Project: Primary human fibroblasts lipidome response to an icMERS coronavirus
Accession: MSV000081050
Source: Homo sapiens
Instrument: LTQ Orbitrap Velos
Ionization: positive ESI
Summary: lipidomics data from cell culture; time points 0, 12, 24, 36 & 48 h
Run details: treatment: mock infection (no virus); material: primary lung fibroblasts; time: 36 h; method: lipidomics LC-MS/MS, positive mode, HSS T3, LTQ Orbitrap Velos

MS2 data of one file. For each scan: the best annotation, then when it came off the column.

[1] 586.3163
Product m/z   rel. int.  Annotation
   107.0489          46    C7H7O+
   133.0648         136    C9H9O+
   135.0804        1000   C9H11O+
   173.0961         121  C12H13O+
   191.1067          87 C12H15O2+
   285.1484         546 C18H21O3+
   325.1797         588 C21H25O3+
   419.2216         112 C27H31O4+
   569.2897         745 C36H41O6+
Assignment: Composition C36H44NO6+; not identified further. Likely class: Benzene and substituted derivatives. (p = 0.98). It comes off at 779 s.

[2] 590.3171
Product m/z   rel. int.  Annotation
   111.0440         121   C6H7O2+
   169.0860          93  C9H13O3+
   183.1017          84 C10H15O3+
   187.0966        1000  C9H15O4+
   201.1123         223 C10H17O4+
   241.1435         379 C13H21O4+
   373.1855         356 C18H29O8+
   387.2014         181 C19H31O8+
   427.2328         105 C22H35O8+
   573.2906         336 C28H45O12+
Assignment: Ion C28H48NO12+, likely [M+NH4]+ of C28H44O12; structure open. (p = 0.97). It comes off at 538 s.

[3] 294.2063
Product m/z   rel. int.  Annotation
   221.1019         735
   276.2631         143
   277.1794        1000 C17H25O3+
Assignment: Composition C17H28NO3+; not identified further. (p = 0.98). It comes off at 712 s.

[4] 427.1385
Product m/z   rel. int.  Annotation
   149.0233         387   C8H5O3+
   193.0494        1000  C10H9O4+
   217.0858         567 C13H13O3+
   261.1121         169 C15H17O4+
   341.0652         798 C18H13O7+
   359.0759         467 C18H15O8+
   410.2203         149
   427.1386         201 C23H23O8+ precursor
Assignment: Ion formula probably C23H23O8+. (p = 0.82). It comes off at 580 s.

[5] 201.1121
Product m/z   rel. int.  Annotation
   101.0595         389   C5H9O2+
   111.0440        1000   C6H7O2+
   129.0547         725   C6H9O3+
   147.0653          57  C6H11O4+
   173.0962          44
   183.1016         281 C10H15O3+
   201.1127         724 C10H17O4+ precursor
Assignment: Composition C10H17O4+; not identified further. (p = 1.00). It comes off at 437 s.

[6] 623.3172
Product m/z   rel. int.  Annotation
   176.9923         137 C3H7NaO5P+
   203.0529         139 C6H12NaO6+
   265.0085         468 C6H11NaO8P+
   283.0190        1000 C6H13NaO9P+
   341.3049         798 C21H41O3+
   357.0559         103 C9H19NaO11P+
   443.2530         779 C21H41NaO6P+
   461.2638         295 C21H43NaO7P+
   605.3071          94 C27H51NaO11P+
   623.3163         920 C27H53NaO12P+ precursor
Assignment: Lipid LPI 18:0 (C27H53O12P, [M+Na]+); chains and positions are not fixed. (p = 0.93). It comes off at 1196 s.

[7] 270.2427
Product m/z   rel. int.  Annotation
    95.0852         308    C7H11+
    97.1009         128    C7H13+
   109.1012         300    C8H13+
   175.1481        1000   C13H19+
   193.1587         831  C13H21O+
   211.1693         555 C13H23O2+
   228.1958         643 C13H26NO2+
   229.1796          99
   229.9241         142
   270.2437         367 C16H32NO2+ precursor
Assignment: Composition C16H32NO2+; not identified further. (p = 0.99). It comes off at 1635 s.

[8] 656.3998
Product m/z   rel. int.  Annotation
   105.0697        1000     C8H9+
   121.0647         939    C8H9O+
   131.0856         143   C10H11+
   133.0860         563  C6H13O3+
   147.0806         200  C10H11O+
   149.0962         101  C10H13O+
   165.0911         168 C10H13O2+
   177.1121         105  C8H17O4+
   225.1275         210  C16H17O+
   269.1536         296 C18H21O2+
Assignment: Ion C34H58NO11+, likely [M+NH4]+ of C34H54O11; structure open. (p = 0.94). It comes off at 507 s.
Candidates for C34H54O11 [M+NH4]+, with the chance of each: CC(c1ccccc1)c1ccc(OCCOCCOCCOCCOCCOCCOCCOCCOCCOCCO)cc1 (in silico) (0.08); CC(c1ccccc1)c1ccccc1OCCOCCOCCOCCOCCOCCOCCOCCOCCOCCO (in silico) (0.03); something else (0.89)

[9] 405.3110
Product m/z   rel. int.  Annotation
   151.1226          44  C9H15N2+
   155.1180          86 C8H15N2O+
   169.1336         280 C9H17N2O+
   170.1414        1000
   405.3109         208 C24H41N2O3+ precursor
Assignment: Formula C24H40N2O3 ([M+H]+), rings plus double bonds: 6. No structure assigned. It comes off at 847 s.

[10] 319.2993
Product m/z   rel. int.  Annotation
    95.0852         254    C7H11+
   109.1011         242    C8H13+
   121.1010          71    C9H13+
   123.1167         156    C9H15+
   128.9536         109
   135.1169          70   C10H15+
   137.1324          89   C10H17+
   151.1482          58   C11H19+
   301.2888         221   C22H37+
   319.2992        1000 C22H39O+ precursor
Assignment: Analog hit: FA 18:2 | [M+H-H2O]+ | delta +56.0626 | +C4H8. That gives C22H39O+. Reads as C4H8 more (longer chain). Treat the relationship as a lead only. It comes off at 1478 s.

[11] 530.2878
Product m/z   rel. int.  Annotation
    91.0542         121     C7H7+
   103.0387        1000   C4H7O3+
   105.0698         175     C8H9+
   119.0854         185    C9H11+
   133.1015         116   C10H13+
   157.0495         343   C7H9O4+
   203.1797         305   C15H23+
   269.2269         113   C20H29+
   330.2791         144 C22H36NO+
   389.2663         654
Assignment: Ion C26H45NO8P+, likely [M+H]+ of C26H44NO8P; structure open. Likely class: Glycerophospholipids. (p = 0.95). It comes off at 1075 s.
Candidates for C26H44NO8P [M+H]+, with the chance of each: CCCCCC=CCC=CCC=CCC=CCCCC(=O)OCC(COP(=O)(O)OCCN)OC=O (in silico) (0.07); CCCCCC=CCC=CCC=CCC=CCCCC(=O)OC(COC=O)COP(=O)(O)OCCN (in silico) (0.06); something else (0.87)

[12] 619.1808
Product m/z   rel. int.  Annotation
   148.9604         151
   193.1065         282  C8H17O5+
   199.0839          62 C7H16KN2O2+
   261.1543          61
   341.0737         132
   385.1217         172
   533.2169        1000 C32H30F3NO3+•
   534.1337         146
   601.5631         292
   602.3873         197
Assignment: Formula C32H31F3N2O5 ([M+K]+), rings plus double bonds: 17. No structure assigned. It comes off at 814 s.

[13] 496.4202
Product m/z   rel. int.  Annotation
    97.1009          54    C7H13+
   104.1067          66
   117.0911          45  C6H13O2+
   133.0859        1000
   177.1121         291
   184.0734         184
   195.1225          74  C8H19O5+
   239.1496          53 C10H23O6+
   283.1751         176 C12H27O7+
   479.3938          61 C26H55O7+
Assignment: Ion C26H58NO7+, likely [M+NH4]+ of C26H54O7; structure open. Likely class: Organooxygen compounds. (p = 0.93). It comes off at 1433 s.
Candidates for C26H54O7 [M+NH4]+, with the chance of each: 3,6,9,12,15,18-Hexaoxadotriacontan-1-ol, CCCCCCCCCCCCCCOCCOCCOCCOCCOCCOCCO (0.43); CCCCCCCCCCCCC(C)OCCOCCOCCOCCOCCOCCO (in silico) (0.07); something else (0.50)

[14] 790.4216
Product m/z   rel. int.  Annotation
   111.0439         190   C6H7O2+
   129.0545         135   C6H9O3+
   169.0859         112  C9H13O3+
   183.1015         209 C10H15O3+
   187.0965        1000  C9H15O4+
   201.1122         518 C10H17O4+
   241.1432         539 C13H21O4+
   255.1592         152 C14H23O4+
   373.1851         282 C18H29O8+
   387.2011         421 C19H31O8+
Assignment: Ion C38H64NO16+, likely [M+NH4]+ of C38H60O16; structure open. (p = 0.95). It comes off at 690 s.

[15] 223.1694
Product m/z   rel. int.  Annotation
   137.0597          26   C8H9O2+
   139.0755          48  C8H11O2+
   152.0833          49 C9H12O2+•
   153.0911         164  C9H13O2+
   164.9577          70
   166.0989          22 C10H14O2+•
   167.1068          69 C10H15O2+
   181.1223          17 C11H17O2+
   207.0325          29
   223.1694        1000 C14H23O2+ precursor
Assignment: Ion C14H23O2+, likely [M+H]+ of C14H22O2; structure open. (p = 0.95). It comes off at 723 s.

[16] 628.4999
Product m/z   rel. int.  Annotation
    97.1008          51    C7H13+
   117.0910          88  C6H13O2+
   133.0859        1000  C6H13O3+
   177.1121         270  C8H17O4+
   460.4116         151
   583.5167         536
Assignment: Ion C32H70NO10+, likely [M+NH4]+ of C32H66O10; structure open. Likely class: Organooxygen compounds. (p = 0.97). It comes off at 1360 s.
Candidates for C32H66O10 [M+NH4]+, with the chance of each: CCCCCCCCCCCCCCOCCOCCOCCOCCOCCOCCOCCOCCOCCO (0.50); something else (0.50)

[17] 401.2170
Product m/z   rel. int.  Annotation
   101.0595         148   C5H9O2+
   111.0440         494   C6H7O2+
   129.0547         525   C6H9O3+
   147.0652          71  C6H11O4+
   183.1016         377 C10H15O3+
   201.1123        1000 C10H17O4+
   255.1593          82 C14H23O4+
Assignment: Composition C20H33O8+; not identified further. Likely class: Carboxylic acids and derivatives. (p = 1.00). It comes off at 429 s.

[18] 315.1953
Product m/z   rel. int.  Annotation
   187.1119         594  C13H15O+
   199.1118          28  C14H15O+
   227.1432          34  C16H19O+
   269.1902         102  C19H25O+
   315.1954        1000 C20H27O3+ precursor
Assignment: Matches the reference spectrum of 1,4a-dimethyl-9-oxo-7-propan-2-yl-3,4,10,10a-tetrahydro-2H-phenanthrene-1-carboxylic acid. Formula C20H26O3, ion [M+H]+, structure CC(C)c1ccc2c(c1)C(=O)CC1C(C)(C(=O)O)CCCC21C. Compound class: Lipids and lipid-like molecules > Prenol lipids. It comes off at 606 s.

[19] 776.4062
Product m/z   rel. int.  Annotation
   111.0439         158   C6H7O2+
   169.0859         168  C9H13O3+
   187.0965        1000  C9H15O4+
   201.1121         155 C10H17O4+
   227.1277         149 C12H19O4+
   241.1433         347 C13H21O4+
   373.1851         539 C18H29O8+
   387.2017         126 C19H31O8+
   427.2325         133 C22H35O8+
   759.3782         112 C37H59O16+
Assignment: Ion C37H62NO16+, likely [M+NH4]+ of C37H58O16; structure open. (p = 0.98). It comes off at 630 s.

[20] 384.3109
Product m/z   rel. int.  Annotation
   121.0648         156    C8H9O+
   129.8763          61
   133.0858         119
   165.0912         418 C10H13O2+
   177.9404          56
   205.1233          81
   207.7887          59
   227.1276        1000 C12H19O4+
   313.2210          58
   384.3052         287
Assignment: Ion C22H42NO4+, likely [M+NH4]+ of C22H38O4; structure open. Likely class: Benzene and substituted derivatives. (p = 0.93). It comes off at 912 s.

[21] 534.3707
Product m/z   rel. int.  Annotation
   321.1246         177 C17H22O4P+
   377.1876        1000 C21H30O4P+
   433.2501         294 C25H38O4P+
Assignment: Formula C31H52NO4P ([M+H]+), rings plus double bonds: 7. No structure assigned. It comes off at 1943 s.

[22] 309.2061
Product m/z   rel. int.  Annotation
   115.0388         288   C5H7O3+
   165.0545          78   C9H9O3+
   175.1118          54  C12H15O+
   193.1223         118 C12H17O2+
   197.0808          48 C10H13O4+
   203.1068          49
   221.1172        1000 C13H17O3+
   253.1435         923 C14H21O4+
   277.1799          63 C17H25O3+
   309.2056         319 C18H29O4+ precursor
Assignment: Composition C18H29O4+; not identified further. (p = 0.99). It comes off at 681 s.

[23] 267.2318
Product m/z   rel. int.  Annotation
   113.0595         192   C6H9O2+
   123.1167         223    C9H15+
   137.1325         441   C10H17+
   151.1481         175   C11H19+
   165.1274         188  C11H17O+
   179.1430         224  C12H19O+
   183.1380         784 C11H19O2+
   224.9790         388
   249.2213         712  C17H29O+
   267.2314        1000 C17H31O2+ precursor
Assignment: Composition C17H31O2+; not identified further. (p = 1.00). It comes off at 1232 s.

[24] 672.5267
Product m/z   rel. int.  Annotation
    97.1006          42    C7H13+
   117.0908         121  C6H13O2+
   133.0859        1000  C6H13O3+
   177.1121         324  C8H17O4+
   184.0731          69
Assignment: Ion C34H74NO11+, likely [M+NH4]+ of C34H70O11; structure open. Likely class: Organooxygen compounds. (p = 0.94). It comes off at 1344 s.
Candidates for C34H70O11 [M+NH4]+, with the chance of each: CCCCCCCCCCCCCCOCCOCCOCCOCCOCCOCCOCCOCCOCCOCCO (0.49); something else (0.51)

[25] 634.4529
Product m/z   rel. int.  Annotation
   101.0594         519   C5H9O2+
   121.0647         483    C8H9O+
   133.0859         763  C6H13O3+
   147.0804         333  C10H11O+
   149.0962         259  C10H13O+
   165.0911         278 C10H13O2+
   185.1536        1000 C11H21O2+
   247.2058         797  C17H27O+
   287.1492         422 C14H23O6+
   291.2324         585 C19H31O2+
Assignment: [M+NH4]+ of C33H60O10: Nonoxynol-9, CCCCCCCCCc1ccc(OCCOCCOCCOCCOCCOCCOCCOCCOCCO)cc1, or an isomer much like it. Likely class: Phenol ethers. (p = 0.96). It comes off at 1014 s.
Candidates for C33H60O10 [M+NH4]+, with the chance of each: Nonoxynol-9, CCCCCCCCCc1ccc(OCCOCCOCCOCCOCCOCCOCCOCCOCCO)cc1 (0.26); CCC(C)CCC(CC)c1ccc(OCCOCCOCCOCCOCCOCCOCCOCCOCCO)cc1 (0.09); CCCCCCCCCc1ccccc1OCCOCCOCCOCCOCCOCCOCCOCCOCCO (0.04); CCC(C)CC(C)(CC)c1ccc(OCCOCCOCCOCCOCCOCCOCCOCCOCCO)cc1 (0.03); something else (0.58)

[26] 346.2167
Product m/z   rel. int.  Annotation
    91.0539         561     C7H7+
   105.0691          69     C8H9+
   117.0697         224     C9H9+
   128.9538          64
   129.0697         456    C10H9+
   131.0855         867   C10H11+
   167.0851         105   C13H11+
   181.1010         185   C14H13+
   207.1168        1000   C16H15+
   288.1953          53
Assignment: Ion formula probably C24H28NO+. (p = 0.82). It comes off at 1023 s.
